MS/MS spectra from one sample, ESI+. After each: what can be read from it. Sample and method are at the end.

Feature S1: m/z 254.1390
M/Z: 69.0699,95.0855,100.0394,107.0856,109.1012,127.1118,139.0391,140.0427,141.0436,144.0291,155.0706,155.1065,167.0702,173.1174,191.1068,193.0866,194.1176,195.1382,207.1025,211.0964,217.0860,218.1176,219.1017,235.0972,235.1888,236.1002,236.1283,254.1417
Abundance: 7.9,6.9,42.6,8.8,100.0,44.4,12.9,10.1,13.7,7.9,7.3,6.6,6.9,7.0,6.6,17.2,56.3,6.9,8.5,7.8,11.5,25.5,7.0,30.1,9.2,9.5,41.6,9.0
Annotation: Ion C13H20NO4+, likely [M+H]+ of C13H19NO4; structure open. Observed at 4.1 min.
Fragment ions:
  69.0699 = C5H9+
  95.0855 = C7H11+
  100.0394 = C4H6NO2+
  107.0856 = C8H11+
  109.1012 = C8H13+
  127.1118 = C8H15O+
  139.0391 = C7H7O3+
  144.0291 = C5H6NO4+
  155.0706 = C8H11O3+ loss of C5H9NO
  155.1065 = C9H15O2+ loss of C4H5NO2
  167.0702 = C9H11O3+ loss of C4H9NO
  173.1174 = C9H17O3+ loss of C4H3NO
  191.1068 = C12H15O2+ loss of CH5NO2
  193.0866 = C11H13O3+ loss of C2H7NO
  194.1176 = C11H16NO2+ loss of C2H4O2
  195.1382 = C12H19O2+ loss of CHNO2
  207.1025 = C12H15O3+ loss of CH5NO
  211.0964 = C11H15O4+ loss of C2H5N
  218.1176 = C13H16NO2+ loss of 2 H2O
  219.1017 = C13H15O3+ loss of H2O + NH3
  236.1283 = C13H18NO3+ loss of H2O
  254.1417 = C13H20NO4+ precursor

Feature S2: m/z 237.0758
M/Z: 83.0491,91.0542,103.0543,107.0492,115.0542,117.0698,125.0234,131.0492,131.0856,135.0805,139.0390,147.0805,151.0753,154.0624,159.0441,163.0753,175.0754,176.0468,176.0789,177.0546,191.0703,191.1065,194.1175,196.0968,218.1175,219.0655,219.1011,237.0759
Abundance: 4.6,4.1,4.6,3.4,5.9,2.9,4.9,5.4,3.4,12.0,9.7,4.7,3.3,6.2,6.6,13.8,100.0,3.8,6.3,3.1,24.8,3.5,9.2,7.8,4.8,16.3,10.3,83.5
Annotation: Ion C12H13O5+, likely [M+H]+ of C12H12O5; structure open. Observed at 4.0 min.
Candidates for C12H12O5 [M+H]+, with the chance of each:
  Herbarin A, COc1cc(=O)oc(C=CC=CC(=O)O)c1C (23%)
  not listed (77%)
Fragment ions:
  83.0491 = C5H7O+
  91.0542 = C7H7+
  103.0543 = C8H7+
  115.0542 = C9H7+
  125.0234 = C6H5O3+
  131.0492 = C9H7O+
  135.0805 = C9H11O+
  139.0390 = C7H7O3+ loss of C5H6O2
  147.0805 = C10H11O+ loss of C2H2O4
  159.0441 = C10H7O2+ loss of C2H6O3
  163.0753 = C10H11O2+ loss of C2H2O3
  175.0754 = C11H11O2+ loss of CH2O3
  191.0703 = C11H11O3+ loss of CH2O2
  219.0655 = C12H11O4+ loss of H2O
  237.0759 = C12H13O5+ precursor

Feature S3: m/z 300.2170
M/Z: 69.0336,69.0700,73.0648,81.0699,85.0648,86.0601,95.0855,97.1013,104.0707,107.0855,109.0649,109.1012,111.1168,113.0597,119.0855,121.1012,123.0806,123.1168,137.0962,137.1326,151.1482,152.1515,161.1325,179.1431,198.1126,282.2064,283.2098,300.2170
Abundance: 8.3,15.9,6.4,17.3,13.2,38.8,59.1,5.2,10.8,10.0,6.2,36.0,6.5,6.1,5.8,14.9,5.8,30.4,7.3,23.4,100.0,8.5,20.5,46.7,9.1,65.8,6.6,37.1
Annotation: The ion is C16H30NO4+. Observed at 4.3 min.
Fragment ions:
  69.0336 = C4H5O+
  69.0700 = C5H9+
  73.0648 = C4H9O+
  81.0699 = C6H9+
  85.0648 = C5H9O+
  86.0601 = C4H8NO+
  95.0855 = C7H11+
  97.1013 = C7H13+
  104.0707 = C4H10NO2+
  107.0855 = C8H11+
  109.0649 = C7H9O+
  109.1012 = C8H13+
  111.1168 = C8H15+
  113.0597 = C6H9O2+
  119.0855 = C9H11+
  121.1012 = C9H13+
  123.0806 = C8H11O+
  123.1168 = C9H15+
  137.0962 = C9H13O+
  137.1326 = C10H17+
  151.1482 = C11H19+
  161.1325 = C12H17+
  179.1431 = C12H19O+
  198.1126 = C10H16NO3+
  282.2064 = C16H28NO3+ loss of H2O
  300.2170 = C16H30NO4+ precursor

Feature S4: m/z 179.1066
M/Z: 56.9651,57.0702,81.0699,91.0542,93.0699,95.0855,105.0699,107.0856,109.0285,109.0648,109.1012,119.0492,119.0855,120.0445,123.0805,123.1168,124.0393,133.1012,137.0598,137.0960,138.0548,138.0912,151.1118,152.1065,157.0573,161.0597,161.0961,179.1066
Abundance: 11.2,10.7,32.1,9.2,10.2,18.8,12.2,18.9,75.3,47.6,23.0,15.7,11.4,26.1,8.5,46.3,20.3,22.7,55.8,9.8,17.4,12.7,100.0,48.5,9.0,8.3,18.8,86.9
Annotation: The ion is C11H15O2+. Observed at 4.0 min.
Fragment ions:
  57.0702 = C4H9+
  81.0699 = C6H9+ loss of C5H6O2
  91.0542 = C7H7+ loss of C4H8O2
  93.0699 = C7H9+ loss of C4H6O2
  95.0855 = C7H11+ loss of C4H4O2
  105.0699 = C8H9+ loss of C3H6O2
  107.0856 = C8H11+ loss of C3H4O2
  109.0285 = C6H5O2+ loss of C5H10
  109.0648 = C7H9O+ loss of C4H6O
  109.1012 = C8H13+ loss of C3H2O2
  119.0492 = C8H7O+ loss of C3H8O
  119.0855 = C9H11+ loss of C2H4O2
  123.0805 = C8H11O+ loss of C3H4O
  123.1168 = C9H15+ loss of C2O2
  133.1012 = C10H13+ loss of CH2O2
  137.0598 = C8H9O2+ loss of C3H6
  137.0960 = C9H13O+ loss of C2H2O
  151.1118 = C10H15O+ loss of CO
  161.0961 = C11H13O+ loss of H2O
  179.1066 = C11H15O2+ precursor

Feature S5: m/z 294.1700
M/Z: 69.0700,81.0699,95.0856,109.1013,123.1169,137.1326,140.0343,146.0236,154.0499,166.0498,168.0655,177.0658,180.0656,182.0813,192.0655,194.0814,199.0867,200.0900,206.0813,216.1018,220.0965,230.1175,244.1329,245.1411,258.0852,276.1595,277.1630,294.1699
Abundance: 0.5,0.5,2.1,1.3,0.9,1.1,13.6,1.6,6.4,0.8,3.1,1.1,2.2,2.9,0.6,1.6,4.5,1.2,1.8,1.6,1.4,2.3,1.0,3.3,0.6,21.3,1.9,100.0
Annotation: The ion is C16H24NO4+. Observed at 4.1 min.
Fragment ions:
  95.0856 = C7H11+
  109.1013 = C8H13+
  123.1169 = C9H15+
  137.1326 = C10H17+
  140.0343 = C6H6NO3+
  154.0499 = C7H8NO3+
  168.0655 = C8H10NO3+
  180.0656 = C9H10NO3+
  182.0813 = C9H12NO3+
  194.0814 = C10H12NO3+
  206.0813 = C11H12NO3+ loss of C5H12O
  216.1018 = C13H14NO2+ loss of C3H10O2
  220.0965 = C12H14NO3+ loss of C4H10O
  230.1175 = C14H16NO2+ loss of C2H8O2
  244.1329 = C15H18NO2+ loss of CH6O2
  245.1411 = C15H19NO2+•
  276.1595 = C16H22NO3+ loss of H2O
  294.1699 = C16H24NO4+ precursor

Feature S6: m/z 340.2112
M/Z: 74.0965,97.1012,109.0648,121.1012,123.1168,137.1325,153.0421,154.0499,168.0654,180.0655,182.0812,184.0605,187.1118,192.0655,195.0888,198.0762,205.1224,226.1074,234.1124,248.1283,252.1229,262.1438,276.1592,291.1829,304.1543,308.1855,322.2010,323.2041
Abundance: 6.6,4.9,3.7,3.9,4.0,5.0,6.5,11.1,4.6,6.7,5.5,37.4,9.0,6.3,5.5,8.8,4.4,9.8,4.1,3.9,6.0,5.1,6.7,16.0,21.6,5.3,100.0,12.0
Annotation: Ion C18H30NO5+, likely [M+H]+ of C18H29NO5; structure open. Observed at 4.3 min.
Fragment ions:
  74.0965 = C4H12N+
  97.1012 = C7H13+
  123.1168 = C9H15+
  137.1325 = C10H17+
  154.0499 = C7H8NO3+
  168.0654 = C8H10NO3+
  180.0655 = C9H10NO3+
  182.0812 = C9H12NO3+
  184.0605 = C8H10NO4+
  187.1118 = C13H15O+
  198.0762 = C9H12NO4+
  205.1224 = C13H17O2+
  226.1074 = C11H16NO4+
  252.1229 = C13H18NO4+ loss of C5H12O
  262.1438 = C15H20NO3+ loss of C3H10O2
  276.1592 = C16H22NO3+ loss of C2H8O2
  291.1829 = C17H25NO3+•
  308.1855 = C17H26NO4+ loss of CH4O
  322.2010 = C18H28NO4+ loss of H2O

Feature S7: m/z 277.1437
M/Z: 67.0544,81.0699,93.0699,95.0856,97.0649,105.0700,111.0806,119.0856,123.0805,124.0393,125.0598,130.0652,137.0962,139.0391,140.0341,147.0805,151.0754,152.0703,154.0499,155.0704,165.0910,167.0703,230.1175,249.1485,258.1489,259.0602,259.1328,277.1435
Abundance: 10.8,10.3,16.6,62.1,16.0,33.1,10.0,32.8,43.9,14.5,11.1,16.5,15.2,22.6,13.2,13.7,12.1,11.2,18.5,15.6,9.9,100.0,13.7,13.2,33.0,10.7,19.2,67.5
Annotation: The ion is C16H21O4+. Observed at 4.0 min.
Fragment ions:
  67.0544 = C5H7+
  81.0699 = C6H9+
  93.0699 = C7H9+
  95.0856 = C7H11+
  97.0649 = C6H9O+
  105.0700 = C8H9+
  111.0806 = C7H11O+
  119.0856 = C9H11+
  123.0805 = C8H11O+
  125.0598 = C7H9O2+
  137.0962 = C9H13O+
  139.0391 = C7H7O3+
  147.0805 = C10H11O+
  151.0754 = C9H11O2+
  155.0704 = C8H11O3+
  165.0910 = C10H13O2+
  167.0703 = C9H11O3+
  249.1485 = C15H21O3+ loss of CO
  259.1328 = C16H19O3+ loss of H2O
  277.1435 = C16H21O4+ precursor

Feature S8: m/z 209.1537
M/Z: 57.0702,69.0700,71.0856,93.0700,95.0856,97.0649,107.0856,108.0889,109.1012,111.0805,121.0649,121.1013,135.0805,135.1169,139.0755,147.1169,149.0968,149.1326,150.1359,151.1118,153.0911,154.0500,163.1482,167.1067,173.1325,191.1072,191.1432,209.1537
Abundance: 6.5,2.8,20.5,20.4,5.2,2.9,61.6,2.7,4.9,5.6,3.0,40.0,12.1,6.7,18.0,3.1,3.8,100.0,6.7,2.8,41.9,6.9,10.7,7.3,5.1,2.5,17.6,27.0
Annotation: The ion is C13H21O2+. Observed at 4.1 min.
Fragment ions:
  57.0702 = C4H9+
  71.0856 = C5H11+
  93.0700 = C7H9+
  95.0856 = C7H11+
  107.0856 = C8H11+
  109.1012 = C8H13+
  111.0805 = C7H11O+ loss of C6H10O
  121.1013 = C9H13+ loss of C4H8O2
  135.0805 = C9H11O+ loss of C4H10O
  135.1169 = C10H15+ loss of C3H6O2
  139.0755 = C8H11O2+ loss of C5H10
  149.1326 = C11H17+ loss of C2H4O2
  153.0911 = C9H13O2+ loss of C4H8
  163.1482 = C12H19+ loss of CH2O2
  167.1067 = C10H15O2+ loss of C3H6
  173.1325 = C13H17+ loss of 2 H2O
  191.1432 = C13H19O+ loss of H2O
  209.1537 = C13H21O2+ precursor

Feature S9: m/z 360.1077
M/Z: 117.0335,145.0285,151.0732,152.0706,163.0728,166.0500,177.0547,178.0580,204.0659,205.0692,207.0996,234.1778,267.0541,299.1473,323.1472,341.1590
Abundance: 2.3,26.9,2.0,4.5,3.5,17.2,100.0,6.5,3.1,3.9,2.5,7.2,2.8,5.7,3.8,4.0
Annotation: Ion C18H18NO7+, likely [M+H]+ of C18H17NO7; structure open. Class: Cinnamic acids and derivatives. Observed at 4.1 min.
Fragment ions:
  145.0285 = C9H5O2+
  152.0706 = C8H10NO2+
  166.0500 = C8H8NO3+
  177.0547 = C10H9O3+

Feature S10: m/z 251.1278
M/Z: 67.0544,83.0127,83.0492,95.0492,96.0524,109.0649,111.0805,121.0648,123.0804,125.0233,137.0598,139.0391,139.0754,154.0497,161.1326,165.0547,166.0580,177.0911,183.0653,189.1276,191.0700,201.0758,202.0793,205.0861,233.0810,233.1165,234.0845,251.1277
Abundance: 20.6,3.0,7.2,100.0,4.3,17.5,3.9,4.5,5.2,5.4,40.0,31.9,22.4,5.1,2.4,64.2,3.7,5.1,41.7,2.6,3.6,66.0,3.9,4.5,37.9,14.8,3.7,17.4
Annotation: Ion C14H19O4+, likely [M+H]+ of C14H18O4; structure open. Observed at 4.2 min.
Fragment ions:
  67.0544 = C5H7+
  83.0492 = C5H7O+
  95.0492 = C6H7O+
  109.0649 = C7H9O+
  121.0648 = C8H9O+
  123.0804 = C8H11O+
  125.0233 = C6H5O3+
  137.0598 = C8H9O2+
  139.0391 = C7H7O3+
  139.0754 = C8H11O2+
  165.0547 = C9H9O3+ loss of C5H10O
  177.0911 = C11H13O2+ loss of C3H6O2
  183.0653 = C9H11O4+ loss of C5H8
  205.0861 = C12H13O3+ loss of C2H6O
  233.1165 = C14H17O3+ loss of H2O
  251.1277 = C14H19O4+ precursor

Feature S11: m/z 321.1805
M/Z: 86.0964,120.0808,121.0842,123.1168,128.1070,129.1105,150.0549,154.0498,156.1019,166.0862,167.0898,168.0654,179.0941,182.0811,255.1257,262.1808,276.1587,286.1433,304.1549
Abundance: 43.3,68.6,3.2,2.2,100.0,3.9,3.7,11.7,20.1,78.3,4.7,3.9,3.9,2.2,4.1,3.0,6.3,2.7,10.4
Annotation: Ion C17H25N2O4+, likely [M+H]+ of C17H24N2O4; structure open. Class: Carboxylic acids and derivatives. Observed at 4.2 min.
Candidates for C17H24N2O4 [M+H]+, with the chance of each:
  CC(=O)NC(CC(C)C)C(=O)NC(Cc1ccccc1)C(=O)O (20%)
  CCC(C)C(NC(C)=O)C(=O)NC(Cc1ccccc1)C(=O)O (in silico) (16%)
  not listed (64%)
Fragment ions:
  86.0964 = C5H12N+
  120.0808 = C8H10N+
  128.1070 = C7H14NO+
  154.0498 = C7H8NO3+
  156.1019 = C8H14NO2+
  166.0862 = C9H12NO2+
  276.1587 = C16H22NO3+ loss of CH3NO
  304.1549 = C17H22NO4+ loss of NH3

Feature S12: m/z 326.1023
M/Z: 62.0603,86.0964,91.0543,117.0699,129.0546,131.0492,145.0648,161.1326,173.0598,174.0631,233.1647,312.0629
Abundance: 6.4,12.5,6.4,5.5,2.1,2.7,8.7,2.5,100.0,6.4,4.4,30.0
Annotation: The ion is C18H16NO5+. Observed at 4.3 min.
Fragment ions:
  62.0603 = C2H8NO+
  91.0543 = C7H7+
  117.0699 = C9H9+
  145.0648 = C10H9O+
  173.0598 = C11H9O2+

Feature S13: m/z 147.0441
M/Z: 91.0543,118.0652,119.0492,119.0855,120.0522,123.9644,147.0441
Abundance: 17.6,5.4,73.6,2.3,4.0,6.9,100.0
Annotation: The ion is C9H7O2+. Observed at 4.1 min.
Fragment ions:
  91.0543 = C7H7+ loss of C2O2
  119.0492 = C8H7O+ loss of CO
  147.0441 = C9H7O2+ precursor

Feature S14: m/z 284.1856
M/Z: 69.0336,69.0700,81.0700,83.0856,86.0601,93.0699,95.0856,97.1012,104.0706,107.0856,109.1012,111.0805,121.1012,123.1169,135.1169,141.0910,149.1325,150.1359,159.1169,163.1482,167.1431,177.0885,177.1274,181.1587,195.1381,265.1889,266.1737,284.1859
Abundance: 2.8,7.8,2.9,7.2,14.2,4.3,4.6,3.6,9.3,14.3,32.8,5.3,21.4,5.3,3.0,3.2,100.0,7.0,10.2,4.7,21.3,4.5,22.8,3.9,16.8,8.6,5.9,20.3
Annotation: The ion is C15H26NO4+. Observed at 4.1 min.
Fragment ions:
  69.0700 = C5H9+
  83.0856 = C6H11+
  86.0601 = C4H8NO+
  93.0699 = C7H9+
  95.0856 = C7H11+
  104.0706 = C4H10NO2+
  107.0856 = C8H11+
  109.1012 = C8H13+
  111.0805 = C7H11O+
  121.1012 = C9H13+
  123.1169 = C9H15+
  149.1325 = C11H17+
  159.1169 = C12H15+
  163.1482 = C12H19+
  167.1431 = C11H19O+
  177.1274 = C12H17O+
  195.1381 = C12H19O2+ loss of C3H7NO2
  284.1859 = C15H26NO4+ precursor

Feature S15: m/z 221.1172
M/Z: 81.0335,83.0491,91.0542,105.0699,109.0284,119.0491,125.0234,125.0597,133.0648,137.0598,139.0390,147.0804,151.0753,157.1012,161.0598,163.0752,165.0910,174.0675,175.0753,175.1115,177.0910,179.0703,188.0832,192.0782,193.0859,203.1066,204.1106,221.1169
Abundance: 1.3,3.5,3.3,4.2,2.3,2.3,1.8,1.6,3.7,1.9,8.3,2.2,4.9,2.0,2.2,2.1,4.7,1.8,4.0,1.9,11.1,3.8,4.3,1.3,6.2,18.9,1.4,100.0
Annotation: The ion is C13H17O3+. Observed at 4.0 min.
Fragment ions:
  81.0335 = C5H5O+
  83.0491 = C5H7O+
  91.0542 = C7H7+
  105.0699 = C8H9+
  109.0284 = C6H5O2+
  119.0491 = C8H7O+
  125.0234 = C6H5O3+ loss of C7H12
  125.0597 = C7H9O2+ loss of C6H8O
  133.0648 = C9H9O+ loss of C4H8O2
  137.0598 = C8H9O2+ loss of C5H8O
  139.0390 = C7H7O3+ loss of C6H10
  147.0804 = C10H11O+ loss of C3H6O2
  151.0753 = C9H11O2+ loss of C4H6O
  157.1012 = C12H13+ loss of CH2O2 + H2O
  161.0598 = C10H9O2+ loss of C3H8O
  163.0752 = C10H11O2+ loss of C3H6O
  165.0910 = C10H13O2+ loss of C3H4O
  175.0753 = C11H11O2+ loss of C2H6O
  175.1115 = C12H15O+ loss of CH2O2
  177.0910 = C11H13O2+ loss of C2H4O
  179.0703 = C10H11O3+ loss of C3H6
  188.0832 = C12H12O2+•
  193.0859 = C11H13O3+ loss of C2H4
  203.1066 = C13H15O2+ loss of H2O
  221.1169 = C13H17O3+ precursor

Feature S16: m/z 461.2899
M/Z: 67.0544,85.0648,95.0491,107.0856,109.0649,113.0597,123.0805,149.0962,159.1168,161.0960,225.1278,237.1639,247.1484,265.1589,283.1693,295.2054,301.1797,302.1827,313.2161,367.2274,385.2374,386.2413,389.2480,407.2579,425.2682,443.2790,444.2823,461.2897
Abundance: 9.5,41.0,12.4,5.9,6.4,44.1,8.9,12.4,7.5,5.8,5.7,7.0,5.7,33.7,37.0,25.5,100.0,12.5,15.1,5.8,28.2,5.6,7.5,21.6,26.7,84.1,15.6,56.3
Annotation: The ion is C27H41O6+. Class: Steroids and steroid derivatives. Observed at 4.0 min.
Fragment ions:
  67.0544 = C5H7+
  85.0648 = C5H9O+
  95.0491 = C6H7O+
  107.0856 = C8H11+
  109.0649 = C7H9O+
  113.0597 = C6H9O2+
  123.0805 = C8H11O+
  149.0962 = C10H13O+
  159.1168 = C12H15+
  161.0960 = C11H13O+
  225.1278 = C16H17O+
  237.1639 = C18H21+
  247.1484 = C19H19+
  283.1693 = C19H23O2+
  295.2054 = C21H27O+
  301.1797 = C19H25O3+
  313.2161 = C21H29O2+
  367.2274 = C24H31O3+ loss of C3H10O3
  385.2374 = C24H33O4+ loss of C3H8O2
  389.2480 = C27H33O2+ loss of H8O4
  407.2579 = C27H35O3+ loss of 3 H2O
  425.2682 = C27H37O4+ loss of 2 H2O
  443.2790 = C27H39O5+ loss of H2O
  461.2897 = C27H41O6+ precursor

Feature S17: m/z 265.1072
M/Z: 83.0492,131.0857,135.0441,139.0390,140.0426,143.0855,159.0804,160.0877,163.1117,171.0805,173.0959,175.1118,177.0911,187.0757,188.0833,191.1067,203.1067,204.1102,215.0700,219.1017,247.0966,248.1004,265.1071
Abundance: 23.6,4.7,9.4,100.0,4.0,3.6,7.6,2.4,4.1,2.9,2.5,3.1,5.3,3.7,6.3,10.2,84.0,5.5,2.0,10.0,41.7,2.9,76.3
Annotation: The ion is C14H17O5+. Observed at 4.3 min.
Fragment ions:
  83.0492 = C5H7O+
  131.0857 = C10H11+
  135.0441 = C8H7O2+
  139.0390 = C7H7O3+
  159.0804 = C11H11O+
  163.1117 = C11H15O+
  177.0911 = C11H13O2+ loss of C3H4O3
  191.1067 = C12H15O2+ loss of C2H2O3
  203.1067 = C13H15O2+ loss of CH2O3
  219.1017 = C13H15O3+ loss of CH2O2
  247.0966 = C14H15O4+ loss of H2O
  265.1071 = C14H17O5+ precursor

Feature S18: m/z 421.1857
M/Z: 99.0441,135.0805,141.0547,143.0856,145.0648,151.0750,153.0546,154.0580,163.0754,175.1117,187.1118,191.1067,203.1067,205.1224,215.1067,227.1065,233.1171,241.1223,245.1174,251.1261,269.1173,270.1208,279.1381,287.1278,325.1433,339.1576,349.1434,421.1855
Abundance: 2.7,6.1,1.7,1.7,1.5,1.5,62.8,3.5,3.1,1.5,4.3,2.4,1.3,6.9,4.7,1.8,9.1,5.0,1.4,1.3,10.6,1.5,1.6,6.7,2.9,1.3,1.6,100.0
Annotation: Ion C22H29O8+, likely [M+H]+ of C22H28O8; structure open. Observed at 4.1 min.
Candidates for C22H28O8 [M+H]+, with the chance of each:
  Emerone A, Cc1oc(=O)c2c(c1C)OC1(C)C(O)C(=O)C3(O)C(C)(C)C(=O)CC3(O)C(C)C1C2 (8%)
  Aspertetranone C, Cc1oc(=O)c2c(c1C)OC1(C)C(C2)C(C)C2(O)CC(=O)C(C)(C)C(=O)C2(O)C1O (7%)
  not listed (85%)
Fragment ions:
  99.0441 = C5H7O2+
  135.0805 = C9H11O+
  153.0546 = C8H9O3+
  163.0754 = C10H11O2+
  187.1118 = C13H15O+
  205.1224 = C13H17O2+
  215.1067 = C14H15O2+
  233.1171 = C14H17O3+
  241.1223 = C16H17O2+
  269.1173 = C17H17O3+
  287.1278 = C17H19O4+
  325.1433 = C20H21O4+ loss of C2H8O4
  421.1855 = C22H29O8+ precursor

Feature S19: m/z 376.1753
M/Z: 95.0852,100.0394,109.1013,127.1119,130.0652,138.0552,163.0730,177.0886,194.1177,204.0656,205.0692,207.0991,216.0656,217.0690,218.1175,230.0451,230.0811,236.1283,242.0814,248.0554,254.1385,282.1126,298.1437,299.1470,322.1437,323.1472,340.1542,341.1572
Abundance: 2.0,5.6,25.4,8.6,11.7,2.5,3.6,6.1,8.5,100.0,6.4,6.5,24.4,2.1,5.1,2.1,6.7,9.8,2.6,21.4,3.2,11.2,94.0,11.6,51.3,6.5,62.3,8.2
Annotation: Ion C20H26NO6+, likely [M+H]+ of C20H25NO6; structure open. Observed at 4.0 min.
Fragment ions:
  100.0394 = C4H6NO2+
  109.1013 = C8H13+
  127.1119 = C8H15O+
  130.0652 = C9H8N+
  194.1177 = C11H16NO2+
  204.0656 = C11H10NO3+
  216.0656 = C12H10NO3+
  218.1175 = C13H16NO2+
  230.0811 = C13H12NO3+
  236.1283 = C13H18NO3+
  248.0554 = C12H10NO5+
  282.1126 = C17H16NO3+ loss of C3H10O3
  298.1437 = C18H20NO3+ loss of C2H6O3
  322.1437 = C20H20NO3+ loss of 3 H2O
  340.1542 = C20H22NO4+ loss of 2 H2O

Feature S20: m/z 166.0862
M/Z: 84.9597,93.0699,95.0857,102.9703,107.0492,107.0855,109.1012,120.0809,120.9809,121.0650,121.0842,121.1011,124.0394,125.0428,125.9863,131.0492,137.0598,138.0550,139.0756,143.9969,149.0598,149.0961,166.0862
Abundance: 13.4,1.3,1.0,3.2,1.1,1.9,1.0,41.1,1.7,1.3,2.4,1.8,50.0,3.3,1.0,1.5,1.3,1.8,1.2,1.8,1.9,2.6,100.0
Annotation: Ion C9H12NO2+, likely [M+H]+ of C9H11NO2; structure open. Observed at 4.2 min.
Candidates, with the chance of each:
  Cinnamic acid, O=C(O)C=Cc1ccccc1 as [M+NH4]+ (7%)
  Phenylalanine, NC(Cc1ccccc1)C(=O)O as [M+H]+ (3%)
  not listed (90%)
Fragment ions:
  120.0809 = C8H10N+ loss of CH2O2
  124.0394 = C6H6NO2+ loss of C3H6
  166.0862 = C9H12NO2+ precursor

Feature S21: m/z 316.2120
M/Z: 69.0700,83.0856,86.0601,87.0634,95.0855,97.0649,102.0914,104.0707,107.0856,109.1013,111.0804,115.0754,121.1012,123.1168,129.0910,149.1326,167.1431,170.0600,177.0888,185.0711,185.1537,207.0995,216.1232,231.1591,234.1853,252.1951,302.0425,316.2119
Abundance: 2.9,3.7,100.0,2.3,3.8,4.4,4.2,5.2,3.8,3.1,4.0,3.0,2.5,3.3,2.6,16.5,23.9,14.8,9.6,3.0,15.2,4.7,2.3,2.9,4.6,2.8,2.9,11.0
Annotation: Ion C16H30NO5+, likely [M+H]+ of C16H29NO5; structure open. Class: Carboxylic acids and derivatives. Observed at 4.1 min.
Candidates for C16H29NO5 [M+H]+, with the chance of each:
  O=C(O)CCCCCCCCCCC(=O)NCCCC(=O)O (in silico) (11%)
  not listed (89%)
Fragment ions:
  86.0601 = C4H8NO+
  97.0649 = C6H9O+
  102.0914 = C5H12NO+
  104.0707 = C4H10NO2+
  149.1326 = C11H17+
  167.1431 = C11H19O+
  185.1537 = C11H21O2+
  234.1853 = C15H24NO+ loss of CH6O4
  316.2119 = C16H30NO5+ precursor

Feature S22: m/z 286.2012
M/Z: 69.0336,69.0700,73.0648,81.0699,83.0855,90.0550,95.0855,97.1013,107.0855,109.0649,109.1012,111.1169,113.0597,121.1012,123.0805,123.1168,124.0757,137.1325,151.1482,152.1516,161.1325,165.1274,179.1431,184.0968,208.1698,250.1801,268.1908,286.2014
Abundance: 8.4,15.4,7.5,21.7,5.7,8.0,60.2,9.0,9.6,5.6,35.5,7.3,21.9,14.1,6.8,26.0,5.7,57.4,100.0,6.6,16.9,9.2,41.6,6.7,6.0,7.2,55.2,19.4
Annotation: The ion is C15H28NO4+. Observed at 4.2 min.
Fragment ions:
  69.0336 = C4H5O+
  69.0700 = C5H9+
  73.0648 = C4H9O+
  81.0699 = C6H9+
  83.0855 = C6H11+
  90.0550 = C3H8NO2+
  95.0855 = C7H11+
  97.1013 = C7H13+
  107.0855 = C8H11+
  109.0649 = C7H9O+
  109.1012 = C8H13+
  111.1169 = C8H15+
  113.0597 = C6H9O2+
  121.1012 = C9H13+
  123.0805 = C8H11O+
  123.1168 = C9H15+
  124.0757 = C7H10NO+
  137.1325 = C10H17+
  151.1482 = C11H19+
  161.1325 = C12H17+
  165.1274 = C11H17O+
  179.1431 = C12H19O+
  184.0968 = C9H14NO3+
  208.1698 = C13H22NO+ loss of C2H6O3
  250.1801 = C15H24NO2+ loss of 2 H2O
  268.1908 = C15H26NO3+ loss of H2O
  286.2014 = C15H28NO4+ precursor

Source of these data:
Species named by the depositors: Alternaria
Acquired on: Q Exactive
Extract: ethyl acetate
Time: 3 weeks
Method: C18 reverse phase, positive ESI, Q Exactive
Material: fungal culture extract
Study: Chemical and Genetic Fungal Diversity
Accession: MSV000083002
